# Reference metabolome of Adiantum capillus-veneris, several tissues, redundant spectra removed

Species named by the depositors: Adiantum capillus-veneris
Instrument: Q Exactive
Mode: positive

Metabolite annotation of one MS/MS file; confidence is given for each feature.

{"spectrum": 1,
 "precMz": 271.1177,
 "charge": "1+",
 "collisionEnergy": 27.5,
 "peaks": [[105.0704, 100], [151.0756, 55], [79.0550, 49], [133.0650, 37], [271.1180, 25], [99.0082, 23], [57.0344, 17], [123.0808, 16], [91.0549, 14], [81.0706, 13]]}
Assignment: Ion C13H19O6+, likely [M+H]+ of C13H18O6; structure open. Confidence 0.94.
Assigned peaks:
m/z 271.1180 C13H19O6+ (precursor)
m/z 151.0756 C9H11O2+
m/z 133.0650 C9H9O+
m/z 123.0808 C8H11O+
m/z 105.0704 C8H9+
m/z 99.0082 C4H3O3+
m/z 91.0549 C7H7+
m/z 81.0706 C6H9+
m/z 79.0550 C6H7+
m/z 57.0344 C3H5O+

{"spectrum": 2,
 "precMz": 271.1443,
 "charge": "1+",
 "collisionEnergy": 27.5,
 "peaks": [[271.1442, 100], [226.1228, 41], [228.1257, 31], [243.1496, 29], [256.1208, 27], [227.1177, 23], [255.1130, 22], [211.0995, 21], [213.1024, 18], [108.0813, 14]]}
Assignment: Ion C16H19N2O2+, likely [M+H]+ of C16H18N2O2; structure open. Confidence 0.89.
Assigned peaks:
m/z 271.1442 C16H19N2O2+ (precursor)
m/z 256.1208 C15H16N2O2+•
m/z 255.1130 C15H15N2O2+
m/z 243.1496 C15H19N2O+
m/z 228.1257 C14H16N2O+•
m/z 227.1177 C14H15N2O+
m/z 226.1228 C15H16NO+
m/z 213.1024 C13H13N2O+
m/z 211.0995 C14H13NO+•
m/z 108.0813 C7H10N+

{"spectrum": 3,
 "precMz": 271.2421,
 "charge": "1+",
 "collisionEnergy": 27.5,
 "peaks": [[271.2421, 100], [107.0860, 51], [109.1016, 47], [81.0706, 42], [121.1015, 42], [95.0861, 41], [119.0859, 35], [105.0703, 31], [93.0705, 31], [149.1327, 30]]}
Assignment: Ion formula C20H31+; adduct and structure open. Confidence 1.00.
Assigned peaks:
m/z 271.2421 C20H31+ (precursor)
m/z 149.1327 C11H17+
m/z 121.1015 C9H13+
m/z 119.0859 C9H11+
m/z 109.1016 C8H13+
m/z 107.0860 C8H11+
m/z 105.0703 C8H9+
m/z 95.0861 C7H11+
m/z 93.0705 C7H9+
m/z 81.0706 C6H9+

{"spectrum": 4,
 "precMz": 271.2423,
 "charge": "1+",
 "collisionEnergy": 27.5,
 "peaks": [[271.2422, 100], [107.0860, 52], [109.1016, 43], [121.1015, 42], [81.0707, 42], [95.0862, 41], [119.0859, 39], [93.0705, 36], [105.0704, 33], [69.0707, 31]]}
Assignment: Ion formula C20H31+; adduct and structure open. Confidence 1.00.
Assigned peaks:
m/z 271.2422 C20H31+ (precursor)
m/z 121.1015 C9H13+
m/z 119.0859 C9H11+
m/z 109.1016 C8H13+
m/z 107.0860 C8H11+
m/z 105.0704 C8H9+
m/z 95.0862 C7H11+
m/z 93.0705 C7H9+
m/z 81.0707 C6H9+
m/z 69.0707 C5H9+

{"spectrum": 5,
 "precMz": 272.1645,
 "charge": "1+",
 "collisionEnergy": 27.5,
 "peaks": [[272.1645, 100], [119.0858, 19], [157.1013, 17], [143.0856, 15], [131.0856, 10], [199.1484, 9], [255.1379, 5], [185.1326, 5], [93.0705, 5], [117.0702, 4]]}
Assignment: Ion formula C17H22NO2+; adduct and structure open. Confidence 1.00.
Assigned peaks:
m/z 272.1645 C17H22NO2+ (precursor)
m/z 255.1379 C17H19O2+
m/z 199.1484 C15H19+
m/z 185.1326 C14H17+
m/z 157.1013 C12H13+
m/z 143.0856 C11H11+
m/z 131.0856 C10H11+
m/z 119.0858 C9H11+
m/z 117.0702 C9H9+
m/z 93.0705 C7H9+

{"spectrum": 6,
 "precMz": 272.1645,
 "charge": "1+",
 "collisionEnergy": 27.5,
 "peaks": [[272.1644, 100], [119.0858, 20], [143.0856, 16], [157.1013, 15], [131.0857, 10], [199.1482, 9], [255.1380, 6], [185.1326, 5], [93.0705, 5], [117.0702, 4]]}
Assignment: Ion formula C17H22NO2+; adduct and structure open. Confidence 1.00.
Assigned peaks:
m/z 272.1644 C17H22NO2+ (precursor)
m/z 255.1380 C17H19O2+
m/z 199.1482 C15H19+
m/z 185.1326 C14H17+
m/z 157.1013 C12H13+
m/z 143.0856 C11H11+
m/z 131.0857 C10H11+
m/z 119.0858 C9H11+
m/z 117.0702 C9H9+
m/z 93.0705 C7H9+

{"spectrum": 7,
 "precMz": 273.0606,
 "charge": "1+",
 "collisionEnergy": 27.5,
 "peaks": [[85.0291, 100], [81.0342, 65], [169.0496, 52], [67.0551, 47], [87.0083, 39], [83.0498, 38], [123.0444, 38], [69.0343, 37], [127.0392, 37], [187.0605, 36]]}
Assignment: Ion formula C11H13O8+; adduct and structure open. Confidence 0.99.
Assigned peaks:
m/z 187.0605 C8H11O5+
m/z 169.0496 C8H9O4+
m/z 127.0392 C6H7O3+
m/z 123.0444 C7H7O2+
m/z 87.0083 C3H3O3+
m/z 85.0291 C4H5O2+
m/z 83.0498 C5H7O+
m/z 81.0342 C5H5O+
m/z 69.0343 C4H5O+
m/z 67.0551 C5H7+

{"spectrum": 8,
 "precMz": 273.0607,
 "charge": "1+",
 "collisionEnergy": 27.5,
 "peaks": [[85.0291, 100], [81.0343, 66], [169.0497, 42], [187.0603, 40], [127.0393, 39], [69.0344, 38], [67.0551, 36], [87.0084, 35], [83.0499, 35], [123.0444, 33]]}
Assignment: Ion formula C11H13O8+; adduct and structure open. Confidence 0.99.
Assigned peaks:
m/z 187.0603 C8H11O5+
m/z 169.0497 C8H9O4+
m/z 127.0393 C6H7O3+
m/z 123.0444 C7H7O2+
m/z 87.0084 C3H3O3+
m/z 85.0291 C4H5O2+
m/z 83.0499 C5H7O+
m/z 81.0343 C5H5O+
m/z 69.0344 C4H5O+
m/z 67.0551 C5H7+

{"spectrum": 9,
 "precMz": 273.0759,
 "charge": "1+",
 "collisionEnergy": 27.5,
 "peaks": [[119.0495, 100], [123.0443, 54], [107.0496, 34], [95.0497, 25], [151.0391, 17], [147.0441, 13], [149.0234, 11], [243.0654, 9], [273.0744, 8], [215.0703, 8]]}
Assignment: Ion C15H13O5+, likely [M+H]+ of C15H12O5; structure open. Confidence 0.79.
Chance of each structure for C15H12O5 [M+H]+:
BIDD:ER0071, O=C1c2c(O)cc(O)cc2OCC1c1ccc(O)cc1 0.36
none of these 0.64
Assigned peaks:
m/z 273.0744 C15H13O5+ (precursor)
m/z 243.0654 C14H11O4+
m/z 215.0703 C13H11O3+
m/z 151.0391 C8H7O3+
m/z 149.0234 C8H5O3+
m/z 147.0441 C9H7O2+
m/z 123.0443 C7H7O2+
m/z 119.0495 C8H7O+
m/z 107.0496 C7H7O+
m/z 95.0497 C6H7O+

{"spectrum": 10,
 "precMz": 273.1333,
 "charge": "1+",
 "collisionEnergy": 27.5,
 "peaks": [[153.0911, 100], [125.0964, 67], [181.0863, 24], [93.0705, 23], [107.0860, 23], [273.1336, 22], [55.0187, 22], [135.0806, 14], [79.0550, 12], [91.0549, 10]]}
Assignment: Ion formula C13H21O6+; adduct and structure open. Confidence 0.99.
Assigned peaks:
m/z 273.1336 C13H21O6+ (precursor)
m/z 181.0863 C10H13O3+
m/z 153.0911 C9H13O2+
m/z 135.0806 C9H11O+
m/z 125.0964 C8H13O+
m/z 107.0860 C8H11+
m/z 93.0705 C7H9+
m/z 91.0549 C7H7+
m/z 79.0550 C6H7+
m/z 55.0187 C3H3O+

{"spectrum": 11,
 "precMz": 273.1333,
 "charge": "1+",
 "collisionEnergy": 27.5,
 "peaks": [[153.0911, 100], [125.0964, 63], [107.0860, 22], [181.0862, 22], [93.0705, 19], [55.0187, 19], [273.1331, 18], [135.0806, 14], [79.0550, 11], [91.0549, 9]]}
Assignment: Ion formula C13H21O6+; adduct and structure open. Confidence 0.99.
Assigned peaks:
m/z 273.1331 C13H21O6+ (precursor)
m/z 181.0862 C10H13O3+
m/z 153.0911 C9H13O2+
m/z 135.0806 C9H11O+
m/z 125.0964 C8H13O+
m/z 107.0860 C8H11+
m/z 93.0705 C7H9+
m/z 91.0549 C7H7+
m/z 79.0550 C6H7+
m/z 55.0187 C3H3O+

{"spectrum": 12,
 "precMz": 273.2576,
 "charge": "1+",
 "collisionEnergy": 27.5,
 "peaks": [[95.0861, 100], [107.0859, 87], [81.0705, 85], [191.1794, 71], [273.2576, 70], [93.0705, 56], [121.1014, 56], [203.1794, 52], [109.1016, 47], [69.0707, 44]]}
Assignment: Ion formula C20H33+; adduct and structure open. Confidence 1.00.
Assigned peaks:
m/z 273.2576 C20H33+ (precursor)
m/z 203.1794 C15H23+
m/z 191.1794 C14H23+
m/z 121.1014 C9H13+
m/z 109.1016 C8H13+
m/z 107.0859 C8H11+
m/z 95.0861 C7H11+
m/z 93.0705 C7H9+
m/z 81.0705 C6H9+
m/z 69.0707 C5H9+

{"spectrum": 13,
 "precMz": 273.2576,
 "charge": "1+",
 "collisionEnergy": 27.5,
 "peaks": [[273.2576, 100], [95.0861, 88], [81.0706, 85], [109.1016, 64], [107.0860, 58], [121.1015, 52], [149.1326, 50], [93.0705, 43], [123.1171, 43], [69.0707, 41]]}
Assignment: Ion formula C20H33+; adduct and structure open. Confidence 1.00.
Assigned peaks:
m/z 273.2576 C20H33+ (precursor)
m/z 149.1326 C11H17+
m/z 123.1171 C9H15+
m/z 121.1015 C9H13+
m/z 109.1016 C8H13+
m/z 107.0860 C8H11+
m/z 95.0861 C7H11+
m/z 93.0705 C7H9+
m/z 81.0706 C6H9+
m/z 69.0707 C5H9+

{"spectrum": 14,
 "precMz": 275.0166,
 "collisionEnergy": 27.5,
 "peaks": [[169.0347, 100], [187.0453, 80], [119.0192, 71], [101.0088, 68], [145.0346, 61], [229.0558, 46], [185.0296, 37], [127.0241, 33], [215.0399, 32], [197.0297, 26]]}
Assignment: Unassigned.

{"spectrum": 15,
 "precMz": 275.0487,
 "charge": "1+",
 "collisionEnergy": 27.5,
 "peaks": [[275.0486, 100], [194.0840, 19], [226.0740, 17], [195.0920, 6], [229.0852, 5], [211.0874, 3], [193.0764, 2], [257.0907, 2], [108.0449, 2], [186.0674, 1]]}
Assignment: C13H10N2O3S, [M+H]+: Ensulizole or an isomer (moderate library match). O=S(=O)(O)c1ccc2[nH]c(-c3ccccc3)nc2c1. Class: Organoheterocyclic compounds / Benzimidazoles.
Assigned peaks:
m/z 275.0486 C13H11N2O3S+ (precursor)
m/z 226.0740 C13H10N2O2+•
m/z 211.0874 C13H11N2O+
m/z 195.0920 C13H11N2+
m/z 194.0840 C13H10N2+•
m/z 193.0764 C13H9N2+
m/z 108.0449 C6H6NO+

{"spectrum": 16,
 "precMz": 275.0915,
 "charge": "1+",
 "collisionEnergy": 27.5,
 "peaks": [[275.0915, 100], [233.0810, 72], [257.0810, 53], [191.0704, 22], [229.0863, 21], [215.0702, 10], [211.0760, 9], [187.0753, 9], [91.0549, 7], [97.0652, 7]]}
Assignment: Ion C15H15O5+, likely [M+H]+ of C15H14O5; structure open. Confidence 0.93.
Chance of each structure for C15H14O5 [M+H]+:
atrochrysone, CC1(O)CC(=O)c2c(cc3cc(O)cc(O)c3c2O)C1 0.08
3,6,9-trihydroxy-3,7-dimethyl-2H-benzo[f]chromen-1-one, Cc1cc(O)cc2c3c(cc(O)c12)OC(C)(O)CC3=O 0.07
none of these 0.85
Assigned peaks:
m/z 275.0915 C15H15O5+ (precursor)
m/z 257.0810 C15H13O4+
m/z 233.0810 C13H13O4+
m/z 229.0863 C14H13O3+
m/z 215.0702 C13H11O3+
m/z 211.0760 C14H11O2+
m/z 191.0704 C11H11O3+
m/z 187.0753 C12H11O2+
m/z 97.0652 C6H9O+
m/z 91.0549 C7H7+

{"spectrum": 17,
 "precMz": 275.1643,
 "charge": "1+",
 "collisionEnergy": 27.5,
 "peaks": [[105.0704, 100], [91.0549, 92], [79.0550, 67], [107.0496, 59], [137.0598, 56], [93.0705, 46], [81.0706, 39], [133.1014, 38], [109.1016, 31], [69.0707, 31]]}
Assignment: Ion formula C17H23O3+; adduct and structure open. Confidence 0.99.
Assigned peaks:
m/z 137.0598 C8H9O2+
m/z 133.1014 C10H13+
m/z 109.1016 C8H13+
m/z 107.0496 C7H7O+
m/z 105.0704 C8H9+
m/z 93.0705 C7H9+
m/z 91.0549 C7H7+
m/z 81.0706 C6H9+
m/z 79.0550 C6H7+
m/z 69.0707 C5H9+

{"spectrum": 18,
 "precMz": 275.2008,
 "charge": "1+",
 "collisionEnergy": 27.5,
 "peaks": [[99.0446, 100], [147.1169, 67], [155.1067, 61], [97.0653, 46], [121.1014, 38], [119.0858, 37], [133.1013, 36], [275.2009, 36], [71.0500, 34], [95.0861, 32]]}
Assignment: Ion formula C18H27O2+; adduct and structure open. Confidence 1.00.
Chance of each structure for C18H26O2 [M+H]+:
CC(=O)C=CC=C(C)C=CC1=C(C)C(O)CCC1(C)C 0.12
CC(=O)C=CC=C(C)C=CC12OC1(C)CCCC2(C)C 0.06
none of these 0.82
Assigned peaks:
m/z 275.2009 C18H27O2+ (precursor)
m/z 155.1067 C9H15O2+
m/z 147.1169 C11H15+
m/z 133.1013 C10H13+
m/z 121.1014 C9H13+
m/z 119.0858 C9H11+
m/z 99.0446 C5H7O2+
m/z 97.0653 C6H9O+
m/z 95.0861 C7H11+
m/z 71.0500 C4H7O+

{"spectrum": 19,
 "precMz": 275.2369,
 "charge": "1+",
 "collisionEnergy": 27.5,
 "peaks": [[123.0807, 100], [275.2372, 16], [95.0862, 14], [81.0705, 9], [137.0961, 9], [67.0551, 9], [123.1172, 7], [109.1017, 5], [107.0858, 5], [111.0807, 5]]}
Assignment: Ion formula C19H31O+; adduct and structure open. Confidence 1.00.
Assigned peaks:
m/z 275.2372 C19H31O+ (precursor)
m/z 137.0961 C9H13O+
m/z 123.1172 C9H15+
m/z 123.0807 C8H11O+
m/z 111.0807 C7H11O+
m/z 109.1017 C8H13+
m/z 107.0858 C8H11+
m/z 95.0862 C7H11+
m/z 81.0705 C6H9+
m/z 67.0551 C5H7+

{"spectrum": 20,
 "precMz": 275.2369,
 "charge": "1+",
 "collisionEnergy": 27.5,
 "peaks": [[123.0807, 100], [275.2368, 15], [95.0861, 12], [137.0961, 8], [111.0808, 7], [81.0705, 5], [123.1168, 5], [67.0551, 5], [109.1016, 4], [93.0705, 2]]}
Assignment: Ion formula C19H31O+; adduct and structure open. Class: Prenol lipids. Confidence 1.00.
Assigned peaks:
m/z 275.2368 C19H31O+ (precursor)
m/z 137.0961 C9H13O+
m/z 123.1168 C9H15+
m/z 123.0807 C8H11O+
m/z 111.0808 C7H11O+
m/z 95.0861 C7H11+
m/z 81.0705 C6H9+
m/z 67.0551 C5H7+

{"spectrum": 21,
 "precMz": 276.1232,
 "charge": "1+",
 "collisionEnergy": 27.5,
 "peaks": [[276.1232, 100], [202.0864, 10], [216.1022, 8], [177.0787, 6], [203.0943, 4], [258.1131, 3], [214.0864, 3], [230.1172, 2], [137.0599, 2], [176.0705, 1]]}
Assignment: Ion formula C15H18NO4+; adduct and structure open. Confidence 0.99.
Assigned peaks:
m/z 276.1232 C15H18NO4+ (precursor)
m/z 258.1131 C15H16NO3+
m/z 230.1172 C14H16NO2+
m/z 216.1022 C13H14NO2+
m/z 214.0864 C13H12NO2+
m/z 203.0943 C12H13NO2+•
m/z 202.0864 C12H12NO2+
m/z 177.0787 C10H11NO2+•
m/z 176.0705 C10H10NO2+
m/z 137.0599 C8H9O2+

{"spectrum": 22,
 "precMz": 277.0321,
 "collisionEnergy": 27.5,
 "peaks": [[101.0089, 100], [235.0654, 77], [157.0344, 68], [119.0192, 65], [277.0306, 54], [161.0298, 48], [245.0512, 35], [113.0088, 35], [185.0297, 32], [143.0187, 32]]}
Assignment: Unassigned.

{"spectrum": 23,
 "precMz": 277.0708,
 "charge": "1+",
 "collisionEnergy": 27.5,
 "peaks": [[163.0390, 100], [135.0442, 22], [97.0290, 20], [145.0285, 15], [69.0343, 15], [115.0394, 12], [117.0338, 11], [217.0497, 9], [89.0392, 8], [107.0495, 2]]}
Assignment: Ion formula C14H13O6+; adduct and structure open. Confidence 1.00.
Assigned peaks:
m/z 217.0497 C12H9O4+
m/z 163.0390 C9H7O3+
m/z 145.0285 C9H5O2+
m/z 135.0442 C8H7O2+
m/z 117.0338 C8H5O+
m/z 115.0394 C5H7O3+
m/z 97.0290 C5H5O2+
m/z 89.0392 C7H5+
m/z 69.0343 C4H5O+

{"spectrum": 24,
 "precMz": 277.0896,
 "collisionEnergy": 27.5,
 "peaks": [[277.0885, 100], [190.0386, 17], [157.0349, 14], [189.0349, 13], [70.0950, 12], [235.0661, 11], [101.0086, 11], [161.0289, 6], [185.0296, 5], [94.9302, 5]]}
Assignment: Unassigned.

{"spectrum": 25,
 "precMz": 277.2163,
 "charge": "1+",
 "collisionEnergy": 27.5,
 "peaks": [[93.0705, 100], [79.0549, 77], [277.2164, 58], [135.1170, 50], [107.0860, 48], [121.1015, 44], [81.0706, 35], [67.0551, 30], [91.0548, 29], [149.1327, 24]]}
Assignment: Ion formula C18H29O2+; adduct and structure open. Class: Fatty Acyls. Confidence 1.00.
Assigned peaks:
m/z 277.2164 C18H29O2+ (precursor)
m/z 149.1327 C11H17+
m/z 135.1170 C10H15+
m/z 121.1015 C9H13+
m/z 107.0860 C8H11+
m/z 93.0705 C7H9+
m/z 91.0548 C7H7+
m/z 81.0706 C6H9+
m/z 79.0549 C6H7+
m/z 67.0551 C5H7+

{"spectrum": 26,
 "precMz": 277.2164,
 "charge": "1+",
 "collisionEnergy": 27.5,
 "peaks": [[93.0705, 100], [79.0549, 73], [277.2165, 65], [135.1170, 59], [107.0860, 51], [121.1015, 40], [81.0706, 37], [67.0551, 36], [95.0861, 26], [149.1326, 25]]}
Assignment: Ion formula C18H29O2+; adduct and structure open. Confidence 1.00.
Assigned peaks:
m/z 277.2165 C18H29O2+ (precursor)
m/z 149.1326 C11H17+
m/z 135.1170 C10H15+
m/z 121.1015 C9H13+
m/z 107.0860 C8H11+
m/z 95.0861 C7H11+
m/z 93.0705 C7H9+
m/z 81.0706 C6H9+
m/z 79.0549 C6H7+
m/z 67.0551 C5H7+

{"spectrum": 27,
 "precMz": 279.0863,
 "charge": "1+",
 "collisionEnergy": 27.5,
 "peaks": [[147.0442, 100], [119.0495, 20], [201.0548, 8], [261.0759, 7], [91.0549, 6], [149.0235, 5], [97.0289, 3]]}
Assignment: Ion formula C14H15O6+; adduct and structure open. Class: Cinnamic acids and derivatives. Confidence 1.00.
Chance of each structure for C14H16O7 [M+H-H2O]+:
O=C(C=Cc1ccc(O)cc1)OCC1OC(O)C(O)C1O 0.43
O=C(C=Cc1ccc(O)cc1)OC1C(O)OCC(O)C1O 0.18
none of these 0.39
Assigned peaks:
m/z 261.0759 C14H13O5+
m/z 201.0548 C12H9O3+
m/z 149.0235 C8H5O3+
m/z 147.0442 C9H7O2+
m/z 119.0495 C8H7O+
m/z 91.0549 C7H7+

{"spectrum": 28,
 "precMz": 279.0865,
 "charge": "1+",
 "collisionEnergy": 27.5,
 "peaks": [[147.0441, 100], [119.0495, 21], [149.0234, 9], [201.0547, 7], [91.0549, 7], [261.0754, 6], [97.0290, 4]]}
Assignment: Ion formula C14H15O6+; adduct and structure open. Class: Cinnamic acids and derivatives. Confidence 1.00.
Chance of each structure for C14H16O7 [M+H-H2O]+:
O=C(C=Cc1ccc(O)cc1)OCC1OC(O)C(O)C1O 0.43
O=C(C=Cc1ccc(O)cc1)OC1C(O)OCC(O)C1O 0.18
none of these 0.39
Assigned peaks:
m/z 261.0754 C14H13O5+
m/z 201.0547 C12H9O3+
m/z 149.0234 C8H5O3+
m/z 147.0441 C9H7O2+
m/z 119.0495 C8H7O+
m/z 91.0549 C7H7+

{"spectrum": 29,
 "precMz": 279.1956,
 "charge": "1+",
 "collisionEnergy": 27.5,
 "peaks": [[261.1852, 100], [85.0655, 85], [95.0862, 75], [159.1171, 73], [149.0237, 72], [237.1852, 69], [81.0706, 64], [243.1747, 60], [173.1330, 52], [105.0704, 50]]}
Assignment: Ion formula C17H27O3+; adduct and structure open. Confidence 1.00.
Assigned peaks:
m/z 261.1852 C17H25O2+
m/z 243.1747 C17H23O+
m/z 237.1852 C15H25O2+
m/z 173.1330 C13H17+
m/z 159.1171 C12H15+
m/z 105.0704 C8H9+
m/z 95.0862 C7H11+
m/z 85.0655 C5H9O+
m/z 81.0706 C6H9+

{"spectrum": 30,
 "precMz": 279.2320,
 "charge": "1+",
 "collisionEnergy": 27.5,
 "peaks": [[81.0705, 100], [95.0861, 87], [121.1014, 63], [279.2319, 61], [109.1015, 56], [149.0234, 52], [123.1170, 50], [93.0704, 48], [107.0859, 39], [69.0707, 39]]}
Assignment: Ion formula C18H31O2+; adduct and structure open. Class: Fatty Acyls. Confidence 1.00.
Assigned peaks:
m/z 279.2319 C18H31O2+ (precursor)
m/z 123.1170 C9H15+
m/z 121.1014 C9H13+
m/z 109.1015 C8H13+
m/z 107.0859 C8H11+
m/z 95.0861 C7H11+
m/z 93.0704 C7H9+
m/z 81.0705 C6H9+
m/z 69.0707 C5H9+
